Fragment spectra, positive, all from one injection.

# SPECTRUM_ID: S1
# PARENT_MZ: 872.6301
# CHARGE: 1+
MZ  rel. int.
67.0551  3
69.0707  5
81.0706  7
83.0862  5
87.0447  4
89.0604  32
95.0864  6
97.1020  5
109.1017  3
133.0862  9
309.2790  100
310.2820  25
Likely formula C44H86O15 ([M+NH4]+, ion C44H90NO15+). It comes off at 866 s.
Possible structures for C44H86O15 [M+NH4]+ (probability): CCCCCCCCC=CCCCCCCCC(=O)OCCOCCOCCOCCOCCOCCOCCOCCOCCOCCOCCOCCOCCO (in silico) 20% | other 80%
Peak assignments: 69.0707 = C5H9+ | 81.0706 = C6H9+ | 83.0862 = C6H11+ | 87.0447 = C4H7O2+ | 89.0604 = C4H9O2+ | 95.0864 = C7H11+ | 97.1020 = C7H13+ | 133.0862 = C6H13O3+ | 309.2790 = C20H37O2+

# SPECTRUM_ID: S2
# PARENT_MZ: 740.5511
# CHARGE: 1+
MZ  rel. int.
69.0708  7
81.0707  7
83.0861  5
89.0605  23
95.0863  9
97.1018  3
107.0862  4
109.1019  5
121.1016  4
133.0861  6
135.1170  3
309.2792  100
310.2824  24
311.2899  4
Likely formula C38H74O12 ([M+NH4]+, ion C38H78NO12+). Likely class: Fatty Acyls. It comes off at 866 s.
Possible structures for C38H74O12 [M+NH4]+ (probability): CCCCCCCCC=CCCCCCCCC(=O)OCCOCCOCCOCCOCCOCCOCCOCCOCCOCCO (in silico) 22% | other 78%
Peak assignments: 69.0708 = C5H9+ | 81.0707 = C6H9+ | 83.0861 = C6H11+ | 89.0605 = C4H9O2+ | 95.0863 = C7H11+ | 109.1019 = C8H13+ | 133.0861 = C6H13O3+ | 309.2792 = C20H37O2+

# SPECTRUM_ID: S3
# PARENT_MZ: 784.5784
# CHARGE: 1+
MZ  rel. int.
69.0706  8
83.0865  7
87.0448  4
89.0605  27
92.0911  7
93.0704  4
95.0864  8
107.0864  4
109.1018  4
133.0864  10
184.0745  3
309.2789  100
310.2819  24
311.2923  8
Likely formula C40H78O13 ([M+NH4]+, ion C40H82NO13+). It comes off at 884 s.
Possible structures for C40H78O13 [M+NH4]+ (probability): CCCCCCCCC=CCCCCCCCC(=O)OCCOCCOCCOCCOCCOCCOCCOCCOCCOCCOCCO (in silico) 20% | other 80%
Peak assignments: 69.0706 = C5H9+ | 83.0865 = C6H11+ | 87.0448 = C4H7O2+ | 89.0605 = C4H9O2+ | 95.0864 = C7H11+ | 133.0864 = C6H13O3+ | 309.2789 = C20H37O2+

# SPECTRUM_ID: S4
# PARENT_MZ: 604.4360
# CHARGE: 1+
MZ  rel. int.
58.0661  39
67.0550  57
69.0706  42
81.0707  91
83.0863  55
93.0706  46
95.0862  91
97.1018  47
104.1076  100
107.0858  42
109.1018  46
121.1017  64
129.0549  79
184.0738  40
Lipid: LPC 24:2 (C32H62NO7P, [M+H]+). It comes off at 920 s.
Peak assignments: 58.0661 = C3H8N+ | 67.0550 = C5H7+ | 69.0706 = C5H9+ | 81.0707 = C6H9+ | 83.0863 = C6H11+ | 93.0706 = C7H9+ | 95.0862 = C7H11+ | 97.1018 = C7H13+ | 104.1076 = C5H14NO+ | 107.0858 = C8H11+ | 109.1018 = C8H13+ | 129.0549 = C6H9O3+ | 184.0738 = C5H15NO4P+

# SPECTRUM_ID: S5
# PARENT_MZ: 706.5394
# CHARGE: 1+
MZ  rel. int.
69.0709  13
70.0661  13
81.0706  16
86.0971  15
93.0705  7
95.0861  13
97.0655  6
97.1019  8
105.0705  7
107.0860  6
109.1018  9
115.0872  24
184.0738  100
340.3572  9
Lipid: PC 30:0 (C38H76NO8P, [M+H]+). It comes off at 941 s.
Peak assignments: 69.0709 = C5H9+ | 70.0661 = C4H8N+ | 81.0706 = C6H9+ | 86.0971 = C5H12N+ | 93.0705 = C7H9+ | 95.0861 = C7H11+ | 97.0655 = C6H9O+ | 97.1019 = C7H13+ | 105.0705 = C8H9+ | 107.0860 = C8H11+ | 109.1018 = C8H13+ | 184.0738 = C5H15NO4P+

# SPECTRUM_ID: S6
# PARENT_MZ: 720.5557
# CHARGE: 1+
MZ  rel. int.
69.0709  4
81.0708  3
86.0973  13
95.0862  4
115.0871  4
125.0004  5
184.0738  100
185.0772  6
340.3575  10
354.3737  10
Fragments are those of a phosphatidylcholine. Mass fits PC 31:0, C39H78NO8P, as [M+H]+. Only the total of carbons and double bonds is known. It comes off at 961 s.
Peak assignments: 86.0973 = C5H12N+ | 95.0862 = C7H11+ | 125.0004 = C2H6O4P+ | 184.0738 = C5H15NO4P+ | 340.3575 = C22H46NO+ | 354.3737 = C23H48NO+

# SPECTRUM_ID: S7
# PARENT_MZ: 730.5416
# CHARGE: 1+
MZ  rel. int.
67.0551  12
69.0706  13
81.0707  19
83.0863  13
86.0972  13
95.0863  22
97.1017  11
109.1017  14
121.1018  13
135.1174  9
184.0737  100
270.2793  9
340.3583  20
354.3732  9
[M+H]+ of PC 32:2, C40H76NO8P (rule-based lipid annotation). It comes off at 962 s.
Peak assignments: 67.0551 = C5H7+ | 69.0706 = C5H9+ | 81.0707 = C6H9+ | 83.0863 = C6H11+ | 86.0972 = C5H12N+ | 95.0863 = C7H11+ | 97.1017 = C7H13+ | 109.1017 = C8H13+ | 184.0737 = C5H15NO4P+ | 270.2793 = C17H36NO+ | 340.3583 = C22H46NO+ | 354.3732 = C23H48NO+

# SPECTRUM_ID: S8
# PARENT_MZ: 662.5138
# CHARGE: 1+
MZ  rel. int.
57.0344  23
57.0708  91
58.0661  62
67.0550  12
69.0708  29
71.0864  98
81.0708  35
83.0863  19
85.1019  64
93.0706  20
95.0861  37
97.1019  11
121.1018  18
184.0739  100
Lipid: PC O-28:1 (C36H72NO7P, [M+H]+). It comes off at 968 s.
Peak assignments: 57.0344 = C3H5O+ | 57.0708 = C4H9+ | 58.0661 = C3H8N+ | 67.0550 = C5H7+ | 69.0708 = C5H9+ | 71.0864 = C5H11+ | 81.0708 = C6H9+ | 83.0863 = C6H11+ | 85.1019 = C6H13+ | 93.0706 = C7H9+ | 95.0861 = C7H11+ | 97.1019 = C7H13+ | 184.0739 = C5H15NO4P+

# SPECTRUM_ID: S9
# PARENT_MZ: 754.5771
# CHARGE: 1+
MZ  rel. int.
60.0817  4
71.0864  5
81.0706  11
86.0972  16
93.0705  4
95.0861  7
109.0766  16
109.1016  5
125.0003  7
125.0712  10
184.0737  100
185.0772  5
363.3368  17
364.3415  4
The ion is best explained as C43H81NO7P+. It comes off at 983 s.
Peak assignments: 71.0864 = C5H11+ | 81.0706 = C6H9+ | 86.0972 = C5H12N+ | 93.0705 = C7H9+ | 95.0861 = C7H11+ | 109.1016 = C8H13+ | 125.0003 = C2H6O4P+ | 184.0737 = C5H15NO4P+

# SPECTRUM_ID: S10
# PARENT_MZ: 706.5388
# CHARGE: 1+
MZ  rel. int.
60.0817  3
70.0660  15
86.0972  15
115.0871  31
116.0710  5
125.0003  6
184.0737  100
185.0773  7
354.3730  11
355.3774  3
Level 3: PC 30:0 | C38H76NO8P | [M+H]+. It comes off at 991 s.
Peak assignments: 70.0660 = C4H8N+ | 86.0972 = C5H12N+ | 116.0710 = C5H10NO2+ | 125.0003 = C2H6O4P+ | 184.0737 = C5H15NO4P+ | 354.3730 = C23H48NO+

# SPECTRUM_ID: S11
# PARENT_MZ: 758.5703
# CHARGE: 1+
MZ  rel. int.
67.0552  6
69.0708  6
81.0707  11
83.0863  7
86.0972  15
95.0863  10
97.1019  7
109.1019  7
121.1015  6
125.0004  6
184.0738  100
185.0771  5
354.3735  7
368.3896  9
Lipid: PC 34:2 (C42H80NO8P, [M+H]+). It comes off at 992 s.
Peak assignments: 67.0552 = C5H7+ | 69.0708 = C5H9+ | 81.0707 = C6H9+ | 83.0863 = C6H11+ | 86.0972 = C5H12N+ | 95.0863 = C7H11+ | 97.1019 = C7H13+ | 109.1019 = C8H13+ | 125.0004 = C2H6O4P+ | 184.0738 = C5H15NO4P+ | 354.3735 = C23H48NO+ | 368.3896 = C24H50NO+

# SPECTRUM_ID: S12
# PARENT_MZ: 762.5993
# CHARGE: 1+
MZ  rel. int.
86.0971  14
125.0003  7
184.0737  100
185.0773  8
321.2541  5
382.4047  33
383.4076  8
PC 34:0, C42H84NO8P, [M+H]+; phosphatidylcholine by its class-specific fragments. Only the total of carbons and double bonds is known. It comes off at 1014 s.
Peak assignments: 86.0971 = C5H12N+ | 125.0003 = C2H6O4P+ | 184.0737 = C5H15NO4P+ | 382.4047 = C25H52NO+

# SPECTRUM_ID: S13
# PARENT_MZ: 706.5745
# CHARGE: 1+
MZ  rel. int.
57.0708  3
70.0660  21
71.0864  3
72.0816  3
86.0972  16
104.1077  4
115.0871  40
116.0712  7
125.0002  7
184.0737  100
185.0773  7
[M+H]+ of PC O-31:0, C39H80NO7P (rule-based lipid annotation). Only the total of carbons and double bonds is known. It comes off at 1026 s.
Peak assignments: 70.0660 = C4H8N+ | 86.0972 = C5H12N+ | 104.1077 = C5H14NO+ | 116.0712 = C5H10NO2+ | 125.0002 = C2H6O4P+ | 184.0737 = C5H15NO4P+

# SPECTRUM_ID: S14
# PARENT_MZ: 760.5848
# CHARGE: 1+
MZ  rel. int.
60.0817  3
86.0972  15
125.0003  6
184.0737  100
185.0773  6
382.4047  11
[M+H]+ of PC 34:1, C42H82NO8P (rule-based lipid annotation). It comes off at 1028 s.
Peak assignments: 86.0972 = C5H12N+ | 125.0003 = C2H6O4P+ | 184.0737 = C5H15NO4P+ | 382.4047 = C25H52NO+

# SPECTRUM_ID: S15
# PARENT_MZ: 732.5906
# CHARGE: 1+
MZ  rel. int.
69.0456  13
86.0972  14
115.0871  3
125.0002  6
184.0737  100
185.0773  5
Lipid: PC O-33:1 (C41H82NO7P, [M+H]+). Sum composition; the individual chains are not resolved. It comes off at 1075 s.
Peak assignments: 86.0972 = C5H12N+ | 125.0002 = C2H6O4P+ | 184.0737 = C5H15NO4P+

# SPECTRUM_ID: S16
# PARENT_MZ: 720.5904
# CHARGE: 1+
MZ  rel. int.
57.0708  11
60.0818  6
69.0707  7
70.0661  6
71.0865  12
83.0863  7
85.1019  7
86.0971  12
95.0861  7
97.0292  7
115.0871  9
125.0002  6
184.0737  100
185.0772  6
Lipid: PC O-32:0 (C40H82NO7P, [M+H]+). Only the total of carbons and double bonds is known. It comes off at 1083 s.
Peak assignments: 57.0708 = C4H9+ | 60.0818 = C3H10N+ | 69.0707 = C5H9+ | 70.0661 = C4H8N+ | 71.0865 = C5H11+ | 83.0863 = C6H11+ | 85.1019 = C6H13+ | 86.0971 = C5H12N+ | 95.0861 = C7H11+ | 97.0292 = C5H5O2+ | 125.0002 = C2H6O4P+ | 184.0737 = C5H15NO4P+

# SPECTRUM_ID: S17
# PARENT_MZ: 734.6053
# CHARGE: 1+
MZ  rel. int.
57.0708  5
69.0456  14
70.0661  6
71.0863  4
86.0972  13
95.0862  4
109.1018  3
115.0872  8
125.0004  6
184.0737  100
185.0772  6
Lipid: PC O-33:0 (C41H84NO7P, [M+H]+). It comes off at 1098 s.
Peak assignments: 57.0708 = C4H9+ | 70.0661 = C4H8N+ | 86.0972 = C5H12N+ | 125.0004 = C2H6O4P+ | 184.0737 = C5H15NO4P+

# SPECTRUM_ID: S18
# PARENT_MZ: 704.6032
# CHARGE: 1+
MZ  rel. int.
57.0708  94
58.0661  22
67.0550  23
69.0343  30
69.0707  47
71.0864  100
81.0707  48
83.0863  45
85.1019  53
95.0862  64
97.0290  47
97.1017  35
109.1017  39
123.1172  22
Ion formula C40H82NO8+; adduct and structure open. It comes off at 1114 s.
Peak assignments: 57.0708 = C4H9+ | 67.0550 = C5H7+ | 69.0343 = C4H5O+ | 69.0707 = C5H9+ | 71.0864 = C5H11+ | 81.0707 = C6H9+ | 83.0863 = C6H11+ | 85.1019 = C6H13+ | 95.0862 = C7H11+ | 97.0290 = C5H5O2+ | 97.1017 = C7H13+ | 109.1017 = C8H13+ | 123.1172 = C9H15+

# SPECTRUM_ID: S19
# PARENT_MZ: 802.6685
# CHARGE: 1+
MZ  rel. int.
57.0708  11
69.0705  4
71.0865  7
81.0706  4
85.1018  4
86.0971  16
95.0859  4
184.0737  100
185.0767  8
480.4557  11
ether phosphatidylcholine; PC O-38:1; C46H92NO7P; [M+H]+. It comes off at 1212 s.
Peak assignments: 57.0708 = C4H9+ | 71.0865 = C5H11+ | 85.1018 = C6H13+ | 86.0971 = C5H12N+ | 184.0737 = C5H15NO4P+

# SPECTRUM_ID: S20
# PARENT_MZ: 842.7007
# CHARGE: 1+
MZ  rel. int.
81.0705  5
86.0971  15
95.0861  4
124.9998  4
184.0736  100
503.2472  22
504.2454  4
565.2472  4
Formula only (level 4): ion C49H97NO7P+; adduct uncertain. It comes off at 1235 s.
Peak assignments: 81.0705 = C6H9+ | 86.0971 = C5H12N+ | 95.0861 = C7H11+ | 184.0736 = C5H15NO4P+

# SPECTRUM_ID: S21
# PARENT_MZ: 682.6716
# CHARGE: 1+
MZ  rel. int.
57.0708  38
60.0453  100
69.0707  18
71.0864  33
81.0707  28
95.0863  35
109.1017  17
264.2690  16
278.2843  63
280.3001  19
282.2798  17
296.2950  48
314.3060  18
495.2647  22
Lipid Cer 43:0;O3 (C43H87NO4, [M+H]+); chains and positions are not fixed. It comes off at 1250 s.
Peak assignments: 57.0708 = C4H9+ | 60.0453 = C2H6NO+ | 69.0707 = C5H9+ | 71.0864 = C5H11+ | 81.0707 = C6H9+ | 95.0863 = C7H11+ | 109.1017 = C8H13+ | 264.2690 = C18H34N+ | 278.2843 = C19H36N+ | 280.3001 = C19H38N+ | 282.2798 = C18H36NO+ | 296.2950 = C19H38NO+ | 314.3060 = C19H40NO2+

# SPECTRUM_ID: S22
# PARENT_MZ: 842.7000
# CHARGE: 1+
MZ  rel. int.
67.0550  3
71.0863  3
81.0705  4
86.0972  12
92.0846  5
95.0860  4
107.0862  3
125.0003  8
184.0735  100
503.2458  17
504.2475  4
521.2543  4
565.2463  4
Formula only (level 4): ion C49H97NO7P+; adduct uncertain. It comes off at 1274 s.
Peak assignments: 81.0705 = C6H9+ | 86.0972 = C5H12N+ | 95.0860 = C7H11+ | 125.0003 = C2H6O4P+ | 184.0735 = C5H15NO4P+

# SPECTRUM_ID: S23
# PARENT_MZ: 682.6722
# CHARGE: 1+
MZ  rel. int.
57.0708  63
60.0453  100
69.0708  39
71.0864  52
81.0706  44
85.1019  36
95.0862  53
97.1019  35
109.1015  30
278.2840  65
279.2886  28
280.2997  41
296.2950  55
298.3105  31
Lipid Cer 43:0;O3 (C43H87NO4, [M+H]+); chains and positions are not fixed. It comes off at 1281 s.
Peak assignments: 57.0708 = C4H9+ | 60.0453 = C2H6NO+ | 69.0708 = C5H9+ | 71.0864 = C5H11+ | 81.0706 = C6H9+ | 85.1019 = C6H13+ | 95.0862 = C7H11+ | 97.1019 = C7H13+ | 109.1015 = C8H13+ | 296.2950 = C19H38NO+ | 298.3105 = C19H40NO+

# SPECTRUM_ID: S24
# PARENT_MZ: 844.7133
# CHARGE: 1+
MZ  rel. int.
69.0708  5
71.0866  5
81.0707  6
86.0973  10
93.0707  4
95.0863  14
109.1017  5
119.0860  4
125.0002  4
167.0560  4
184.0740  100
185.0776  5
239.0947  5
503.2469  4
ether phosphatidylcholine; PC O-41:1; C49H98NO7P; [M+H]+. It comes off at 1301 s.
Peak assignments: 69.0708 = C5H9+ | 71.0866 = C5H11+ | 81.0707 = C6H9+ | 86.0973 = C5H12N+ | 95.0863 = C7H11+ | 109.1017 = C8H13+ | 119.0860 = C9H11+ | 125.0002 = C2H6O4P+ | 184.0740 = C5H15NO4P+

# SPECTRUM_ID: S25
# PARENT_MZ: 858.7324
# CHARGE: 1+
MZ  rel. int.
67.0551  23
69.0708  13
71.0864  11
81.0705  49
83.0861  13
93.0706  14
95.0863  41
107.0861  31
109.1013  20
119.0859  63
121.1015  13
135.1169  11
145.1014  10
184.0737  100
Level 3: PC O-42:1 | C50H100NO7P | [M+H]+. Sum composition; the individual chains are not resolved. It comes off at 1319 s.
Peak assignments: 67.0551 = C5H7+ | 69.0708 = C5H9+ | 71.0864 = C5H11+ | 81.0705 = C6H9+ | 83.0861 = C6H11+ | 93.0706 = C7H9+ | 95.0863 = C7H11+ | 107.0861 = C8H11+ | 109.1013 = C8H13+ | 119.0859 = C9H11+ | 145.1014 = C11H13+ | 184.0737 = C5H15NO4P+

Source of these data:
Organism or sample type: Theonella swinhoei
Instrument: Q Exactive
Preparation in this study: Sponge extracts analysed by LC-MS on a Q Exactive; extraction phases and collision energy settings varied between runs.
Extract: 1-phase extraction
Study: Theonella swinhoei (white chemotype)
Accession: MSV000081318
